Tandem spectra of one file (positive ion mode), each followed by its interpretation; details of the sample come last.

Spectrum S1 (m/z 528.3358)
89.0589 (8) [C4H9O2+] 114.0666 (4) 133.0849 (7) [C6H13O3+] 229.1417 (100) [C12H21O4+] 273.1676 (16) [C14H25O5+] 317.1935 (11) 361.2199 (4)
Interpretation: Likely formula C24H46O11 ([M+NH4]+, ion C24H50NO11+). tR 6.4 min.

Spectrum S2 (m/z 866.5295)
87.0432 (3) 89.0589 (16) [C4H9O2+] 125.0949 (2) 133.0850 (14) [C6H13O3+] 177.1101 (2) 197.1158 (2) 215.1264 (100) [C11H19O4+] 241.1417 (7) [C13H21O4+] 259.1524 (21) [C13H23O5+] 303.1779 (14) [C15H27O6+] 347.2039 (3)
Interpretation: Likely formula C39H76O19 ([M+NH4]+, ion C39H80NO19+). tR 6.4 min.
Candidates for C39H76O19 [M+NH4]+, with the chance of each: O=C(O)CCCCCCCC(=O)OCCOCCOCCOCCOCCOCCOCCOCCOCCOCCOCCOCCOCCOCCOCCO (in silico) 0.20 | not listed 0.80

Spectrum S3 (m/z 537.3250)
89.0589 (18) [C4H9O2+] 93.0696 (5) [C7H9+] 121.1000 (9) [C9H13+] 133.0845 (10) [C6H13O3+] 139.1101 (7) [C9H15O+] 151.0742 (4) [C9H11O2+] 211.1311 (9) [C12H19O3+] 229.1419 (100) [C12H21O4+] 255.1576 (10) [C14H23O4+] 273.1676 (39) [C14H25O5+] 317.1941 (18) [C16H29O6+] 493.3746 (11) 501.2637 (88) 519.2701 (4)
Interpretation: Ion formula C26H49O11+; adduct and structure open. Another ion of the same compound would help confirm this. tR 6.4 min.

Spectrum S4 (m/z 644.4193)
87.0436 (3) 89.0590 (14) [C4H9O2+] 99.0431 (2) 133.0850 (14) [C6H13O3+] 171.1005 (4) 229.1419 (100) [C12H21O4+] 255.1575 (4) [C14H23O4+] 273.1680 (23) [C14H25O5+] 317.1938 (17) [C16H29O6+] 361.2191 (4)
Interpretation: Likely formula C30H58O13 ([M+NH4]+, ion C30H62NO13+). tR 6.5 min.

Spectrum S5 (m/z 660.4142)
89.0589 (11) [C4H9O2+] 133.0848 (12) [C6H13O3+] 177.1110 (2) 229.1418 (100) [C12H21O4+] 255.1565 (3) 273.1679 (20) [C14H25O5+] 317.1934 (14) [C16H29O6+] 361.2195 (4) [C18H33O7+]
Interpretation: Likely formula C30H58O14 ([M+NH4]+, ion C30H62NO14+). tR 6.6 min.
Candidates for C30H58O14 [M+NH4]+, with the chance of each: O=C(CCCCCCCCC(=O)OCCOCCOCCOCCOCCO)OCCOCCOCCOCCOCCO (in silico) 0.11 | O=C(O)CCCCCCCCC(=O)OCCOCCOCCOCCOCCOCCOCCOCCOCCOCCO (in silico) 0.05 | not listed 0.84

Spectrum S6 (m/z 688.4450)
87.0432 (7) [C4H7O2+] 89.0589 (16) [C4H9O2+] 99.0436 (3) 133.0849 (19) [C6H13O3+] 171.1007 (7) [C9H15O3+] 177.1119 (4) [C8H17O4+] 229.1420 (100) [C12H21O4+] 255.1578 (4) 273.1678 (22) [C14H25O5+] 317.1945 (15) [C16H29O6+] 361.2195 (4)
Interpretation: Likely formula C32H62O14 ([M+NH4]+, ion C32H66NO14+). tR 6.6 min.

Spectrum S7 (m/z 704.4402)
89.0589 (16) [C4H9O2+] 133.0848 (14) [C6H13O3+] 177.1106 (3) 185.1160 (4) 229.1418 (100) [C12H21O4+] 255.1577 (4) [C14H23O4+] 273.1678 (22) [C14H25O5+] 317.1935 (14) [C16H29O6+] 361.2194 (4) [C18H33O7+]
Interpretation: Likely formula C32H62O15 ([M+NH4]+, ion C32H66NO15+). tR 6.6 min.
Candidates for C32H62O15 [M+NH4]+, with the chance of each: O=C(O)CCCCCCCCC(=O)OCCOCCOCCOCCOCCOCCOCCOCCOCCOCCOCCO (in silico) 0.12 | O=C(CCCCCCCCC(=O)OCCOCCOCCOCCOCCOCCO)OCCOCCOCCOCCOCCO (in silico) 0.04 | not listed 0.84

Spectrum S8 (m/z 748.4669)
89.0589 (19) [C4H9O2+] 133.0850 (14) [C6H13O3+] 141.0903 (2) 177.1105 (3) 185.1160 (8) [C10H17O3+] 229.1418 (100) [C12H21O4+] 255.1575 (5) [C14H23O4+] 273.1677 (22) [C14H25O5+] 317.1936 (13) [C16H29O6+] 361.2203 (3)
Interpretation: Likely formula C34H66O16 ([M+NH4]+, ion C34H70NO16+). tR 6.7 min.
Candidates for C34H66O16 [M+NH4]+, with the chance of each: O=C(O)CCCCCCCCC(=O)OCCOCCOCCOCCOCCOCCOCCOCCOCCOCCOCCOCCO (in silico) 0.09 | O=C(CCCCCCCCC(=O)OCCOCCOCCOCCOCCOCCO)OCCOCCOCCOCCOCCOCCO (in silico) 0.07 | not listed 0.84

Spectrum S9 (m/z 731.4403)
87.0432 (3) 89.0590 (14) [C4H9O2+] 133.0851 (9) [C6H13O3+] 139.1105 (2) 211.1314 (4) [C12H19O3+] 229.1419 (100) [C12H21O4+] 255.1560 (5) 273.1678 (17) [C14H25O5+] 317.1935 (8) [C16H29O6+]
Interpretation: Ion formula C34H67O16+; adduct and structure open. Another ion of the same compound would help confirm this. tR 6.7 min.

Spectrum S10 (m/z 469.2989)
89.0587 (7) [C4H9O2+] 121.0394 (3) 133.0850 (5) [C6H13O3+] 143.1057 (100) [C8H15O2+] 285.7121 (3) 463.0970 (2)
Interpretation: Ion formula C22H45O10+; adduct and structure open. tR 6.9 min.

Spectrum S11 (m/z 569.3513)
56.8892 (4) 85.0303 (4) 89.0587 (14) [C4H9O2+] 94.0388 (4) 111.0878 (4) 133.0846 (10) [C6H13O3+] 168.1843 (4) 172.9144 (5) 192.1771 (4) 219.1374 (4) [C14H19O2+] 243.1572 (100) [C13H23O4+] 279.7181 (4) 287.1825 (14) [C15H27O5+] 290.3259 (4) 336.4004 (4) 362.0914 (5) 432.4812 (4) 533.2883 (6)
Interpretation: Ion formula C27H53O12+; adduct and structure open. Another ion of the same compound would help confirm this. tR 7.0 min.

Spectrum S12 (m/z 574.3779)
89.0589 (12) [C4H9O2+] 104.1061 (20) 132.1010 (9) 133.0850 (10) [C6H13O3+] 143.1057 (100) [C8H15O2+] 157.1206 (2) 187.1314 (2) 213.1470 (8) [C12H21O3+]
Interpretation: Ion formula C26H56NO12+; adduct and structure open. tR 7.0 min.

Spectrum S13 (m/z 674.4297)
89.0589 (12) [C4H9O2+] 133.0851 (11) [C6H13O3+] 177.1109 (2) 243.1575 (100) [C13H23O4+] 269.1729 (3) 287.1835 (18) [C15H27O5+] 331.2094 (11) [C17H31O6+] 375.2355 (3)
Interpretation: Likely formula C31H60O14 ([M+NH4]+, ion C31H64NO14+). tR 7.1 min.
Candidates for C31H60O14 [M+NH4]+, with the chance of each: O=C(O)CCCCCCCCCC(=O)OCCOCCOCCOCCOCCOCCOCCOCCOCCOCCO (in silico) 0.09 | O=C(CCCCCCCCCC(=O)OCCOCCOCCOCCOCCOCCO)OCCOCCOCCOCCO (in silico) 0.03 | not listed 0.88

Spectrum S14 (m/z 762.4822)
87.0437 (3) 89.0588 (19) [C4H9O2+] 133.0850 (17) [C6H13O3+] 135.1167 (2) 177.1114 (4) [C8H17O4+] 225.1477 (2) 243.1574 (100) [C13H23O4+] 269.1732 (4) [C15H25O4+] 287.1833 (20) [C15H27O5+] 331.2091 (12) [C17H31O6+] 375.2372 (2)
Interpretation: Likely formula C35H68O16 ([M+NH4]+, ion C35H72NO16+). tR 7.2 min.
Candidates for C35H68O16 [M+NH4]+, with the chance of each: O=C(O)CCCCCCCCCC(=O)OCCOCCOCCOCCOCCOCCOCCOCCOCCOCCOCCOCCO (in silico) 0.19 | not listed 0.81

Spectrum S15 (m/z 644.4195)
89.0588 (9) [C4H9O2+] 133.0850 (9) [C6H13O3+] 177.1102 (2) 213.1468 (11) [C12H21O3+] 215.1265 (5) [C11H19O4+] 229.1418 (100) [C12H21O4+] 259.1506 (3) 303.1775 (3)
Interpretation: Likely formula C30H58O13 ([M+NH4]+, ion C30H62NO13+). tR 7.2 min.

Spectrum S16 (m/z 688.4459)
89.0589 (16) [C4H9O2+] 117.0538 (7) [C5H9O3+] 133.0851 (15) [C6H13O3+] 171.1369 (2) 177.1109 (3) 213.1472 (26) [C12H21O3+] 214.1506 (3) 215.1264 (5) [C11H19O4+] 229.1420 (100) [C12H21O4+] 230.1454 (21) 231.1477 (3) 259.1524 (3) 301.1625 (2) 688.4371 (5) [C32H66NO14+ (precursor)]
Interpretation: Likely formula C32H62O14 ([M+NH4]+, ion C32H66NO14+). tR 7.2 min.

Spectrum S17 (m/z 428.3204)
69.0692 (4) [C5H9+] 73.0640 (4) 85.1004 (40) [C6H13+] 87.0431 (3) 89.0589 (100) [C4H9O2+] 107.0695 (4) [C4H11O3+] 117.0902 (6) [C6H13O2+] 129.1265 (11) [C8H17O+] 133.0850 (80) [C6H13O3+] 173.1525 (15) [C10H21O2+] 177.1110 (23) [C8H17O4+] 217.1784 (6) [C12H25O3+] 221.1369 (2) 239.1478 (3) 283.1732 (3) 327.1992 (6) [C14H31O8+] 411.2931 (3)
Interpretation: Likely formula C20H42O8 ([M+NH4]+, ion C20H46NO8+). tR 7.3 min.
Candidates for C20H42O8 [M+NH4]+, with the chance of each: CCCCCCOCCOCCOCCOCCOCCOCCOCCO 0.47 | CCC(C)CCOCCOCCOCCOCCOCCOCCOCCO 0.12 | not listed 0.41

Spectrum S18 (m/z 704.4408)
89.0589 (10) [C4H9O2+] 125.0953 (2) 133.0850 (10) [C6H13O3+] 203.1268 (2) 215.1257 (4) [C11H19O4+] 229.1419 (100) [C12H21O4+] 259.1519 (3) 303.1781 (2)
Interpretation: Likely formula C32H62O15 ([M+NH4]+, ion C32H66NO15+). tR 7.3 min.
Candidates for C32H62O15 [M+NH4]+, with the chance of each: COC(=O)CCCCCCCC(=O)OCCOCCOCCOCCOCCOCCOCCOCCOCCOCCOCCO (in silico) 0.16 | not listed 0.84

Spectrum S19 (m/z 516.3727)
73.0645 (5) [C4H9O+] 85.1005 (42) [C6H13+] 87.0434 (7) [C4H7O2+] 89.0590 (100) [C4H9O2+] 107.0695 (3) [C4H11O3+] 117.0901 (10) [C6H13O2+] 129.1267 (10) [C8H17O+] 133.0851 (73) [C6H13O3+] 173.1524 (13) [C10H21O2+] 175.0961 (2) [C8H15O4+] 177.1110 (20) [C8H17O4+] 217.1796 (5) 221.1352 (2)
Interpretation: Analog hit: Polidocanol | CCCCCCCCCCCCOCCOCCOCCOCCOCCOCCOCCOCCOCCO | [M+NH4]+ | delta -84.0939 | -C6H12. Formula C24H50O10, [M+NH4]+. Probably C6H12 fewer (shorter chain); the site is not known. The scaffold is a hypothesis. tR 7.4 min.

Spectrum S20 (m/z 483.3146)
89.0590 (7) [C4H9O2+] 101.0586 (4) 133.0847 (6) [C6H13O3+] 157.1213 (58) [C9H17O2+] 171.1368 (100) [C10H19O2+] 465.2614 (2)
Interpretation: Ion formula probably C23H47O10+. tR 7.6 min.

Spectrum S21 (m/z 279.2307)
67.0536 (3) [C5H7+] 71.0849 (6) [C5H11+] 81.0692 (11) [C6H9+] 95.0848 (12) [C7H11+] 99.0796 (12) [C6H11O+] 107.0847 (3) [C8H11+] 109.1004 (9) [C8H13+] 121.1003 (5) [C9H13+] 123.1160 (9) [C9H15+] 135.1159 (3) [C10H15+] 137.1316 (4) [C10H17+] 139.1109 (3) [C9H15O+] 147.1159 (13) [C11H15+] 165.1264 (5) [C11H17O+] 209.1523 (3) [C13H21O2+ (loss of C5H10)] 243.2094 (5) [C18H27+ (loss of 2 H2O)] 261.2198 (12) [C18H29O+ (loss of H2O)] 279.2302 (100) [C18H31O2+ (precursor)]
Interpretation: Ion formula C18H31O2+; adduct and structure open. tR 8.0 min.

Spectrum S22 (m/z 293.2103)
93.0691 (9) [C7H9+] 95.0483 (24) [C6H7O+] 119.0846 (11) [C9H11+] 121.1003 (16) [C9H13+] 123.0795 (16) [C8H11O+] 133.1002 (16) [C10H13+] 135.0795 (20) [C9H11O+] 139.1107 (12) [C9H15O+] 147.1159 (9) [C11H15+] 151.1107 (13) [C10H15O+] 159.1156 (9) [C12H15+] 177.1261 (13) [C12H17O+] 219.1365 (9) [C14H19O2+ (loss of C4H10O)] 237.1469 (55) [C14H21O3+ (loss of C4H8)] 247.2041 (9) [C17H27O+ (loss of CH2O2)] 257.1886 (10) [C18H25O+ (loss of 2 H2O)] 275.1988 (90) [C18H27O2+ (loss of H2O)] 293.2093 (100) [C18H29O3+ (precursor)]
Interpretation: Ion formula C18H29O3+; adduct and structure open. tR 8.0 min.
Candidates for C18H28O3 [M+H]+, with the chance of each: 8-[3-oxo-2-[(E)-pent-2-enyl]cyclopenten-1-yl]octanoic acid, CCC=CCC1=C(CCCCCCCC(=O)O)CCC1=O 0.22 | 11-[3-[(Z)-pent-2-enyl]oxiren-2-yl]undec-9-enoic acid, CCC=CCC1=C(CC=CCCCCCCCC(=O)O)O1 0.04 | 10-OPDA, CCC=CCC1C=CC(=O)C1CCCCCCCC(=O)O 0.03 | not listed 0.71

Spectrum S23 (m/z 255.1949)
95.0848 (8) [C7H11+] 107.0848 (13) [C8H11+] 109.1004 (23) [C8H13+] 113.0589 (9) [C6H9O2+] 121.1004 (11) [C9H13+] 135.1160 (9) [C10H15+] 137.0952 (6) [C9H13O+] 151.1109 (9) [C10H15O+] 151.1474 (6) [C11H19+] 161.1315 (13) [C12H17+ (loss of C3H10O3)] 175.1472 (9) [C13H19+ (loss of C2H8O3)] 177.1265 (9) [C12H17O+ (loss of C3H10O2)] 177.1628 (19) [C13H21+ (loss of C2H6O3)] 179.1420 (18) [C12H19O+ (loss of C3H8O2)] 191.1784 (60) [C14H23+ (loss of CH2O2 + H2O)] 201.1627 (9) [C15H21+ (loss of 3 H2O)] 219.1732 (43) [C15H23O+ (loss of 2 H2O)] 237.1837 (100) [C15H25O2+ (loss of H2O)]
Interpretation: Ion formula C15H27O3+; adduct and structure open. tR 8.1 min.

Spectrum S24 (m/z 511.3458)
59.0487 (2) 89.0590 (16) [C4H9O2+] 99.0433 (5) [C5H7O2+] 101.0589 (19) [C5H9O2+] 103.0745 (4) [C5H11O2+] 109.1003 (2) 127.1109 (7) [C8H15O+] 133.0850 (13) [C6H13O3+] 145.0850 (10) [C7H13O3+] 163.0954 (3) 171.1369 (62) [C10H19O2+] 185.1525 (100) [C11H21O2+] 186.1559 (3) 199.1679 (3)
Interpretation: Ion formula C25H51O10+; adduct and structure open. tR 8.5 min.

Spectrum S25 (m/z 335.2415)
89.0590 (9) [C4H9O2+] 127.0745 (5) [C7H11O2+] 127.1110 (3) 133.0850 (16) [C6H13O3+] 171.1369 (100) [C10H19O2+] 185.1525 (38) [C11H21O2+] 199.1680 (3) 247.2018 (2) 261.1833 (3) 317.2076 (4)
Interpretation: Likely formula C17H34O6 ([M+H]+, ion C17H35O6+). tR 8.6 min.
Candidates for C17H34O6 [M+H]+, with the chance of each: 2-[2-[2-(2-methoxyethoxy)ethoxy]ethoxy]ethyl octanoate, CCCCCCCC(=O)OCCOCCOCCOCCOC 0.15 | 2-[2-[2-(2-hydroxyethoxy)ethoxy]ethoxy]ethyl nonanoate, CCCCCCCCC(=O)OCCOCCOCCOCCO 0.05 | not listed 0.80

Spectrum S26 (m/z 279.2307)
81.0691 (10) [C6H9+] 85.1004 (14) [C6H13+] 95.0847 (16) [C7H11+] 99.0796 (6) [C6H11O+] 109.1003 (14) [C8H13+] 113.0952 (22) [C7H13O+] 121.1003 (5) [C9H13+] 123.1159 (8) [C9H15+] 133.1002 (13) [C10H13+] 135.1159 (5) [C10H15+] 137.1314 (5) [C10H17+] 147.1157 (8) [C11H15+] 149.1314 (7) [C11H17+] 165.1263 (5) [C11H17O+] 219.1365 (17) 243.2091 (5) [C18H27+ (loss of 2 H2O)] 261.2195 (11) [C18H29O+ (loss of H2O)] 279.2300 (100) [C18H31O2+ (precursor)]
Interpretation: Ion formula C18H31O2+; adduct and structure open. tR 8.6 min.

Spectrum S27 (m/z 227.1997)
69.0693 (3) [C5H9+] 81.0692 (1) [C6H9+] 83.0848 (2) [C6H11+] 85.0640 (1) [C5H9O+] 95.0848 (6) [C7H11+] 97.1005 (1) [C7H13+] 99.0796 (1) [C6H11O+] 107.0847 (2) [C8H11+] 109.1004 (7) [C8H13+] 111.1161 (1) [C8H15+] 121.1004 (5) [C9H13+] 123.1160 (5) [C9H15+] 135.1160 (5) 139.1109 (1) [C9H15O+ (loss of C5H12O)] 149.1316 (7) [C11H17+ (loss of C3H10O2)] 151.1472 (16) [C11H19+ (loss of C3H8O2)] 191.1784 (14) [C14H23+ (loss of 2 H2O)] 227.1992 (100) [C14H27O2+ (precursor)]
Interpretation: Ion formula C14H27O2+; adduct and structure open. tR 8.6 min.

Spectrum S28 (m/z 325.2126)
57.0693 (20) [C4H9+] 71.0849 (38) [C5H11+] 85.1004 (35) [C6H13+] 98.9833 (79) [H4O4P+] 99.1159 (2) 116.9938 (3) 124.9987 (3) 143.0094 (100) [C2H8O5P+] 325.2153 (8) [C15H34O5P+ (precursor)]
Interpretation: Likely formula C15H33O5P ([M+H]+, ion C15H34O5P+). tR 8.8 min.
Candidates for C15H33O5P [M+H]+, with the chance of each: 2-hydroxyethyl tridecyl hydrogen phosphate, CCCCCCCCCCCCCOP(=O)(O)OCCO 0.19 | 2-tridecoxyethyl dihydrogen phosphate, CCCCCCCCCCCCCOCCOP(=O)(O)O 0.06 | not listed 0.75

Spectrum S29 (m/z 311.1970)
57.0694 (47) [C4H9+] 69.0694 (2) 71.0849 (84) [C5H11+] 72.0882 (3) 83.0849 (2) 85.1005 (82) [C6H13+] 86.1038 (3) 97.1005 (2) 98.9834 (100) [H4O4P+] 99.1160 (4) [C7H15+] 113.1316 (3) 116.9939 (3) 124.9990 (6) [C2H6O4P+] 142.9379 (2) 143.0096 (86) [C2H8O5P+] 311.1972 (6) [C14H32O5P+ (precursor)]
Interpretation: Likely formula C14H31O5P ([M+H]+, ion C14H32O5P+). tR 8.9 min.

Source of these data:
Source given for the study: environmental samples
MS platform: LTQ Orbitrap Elite
Material: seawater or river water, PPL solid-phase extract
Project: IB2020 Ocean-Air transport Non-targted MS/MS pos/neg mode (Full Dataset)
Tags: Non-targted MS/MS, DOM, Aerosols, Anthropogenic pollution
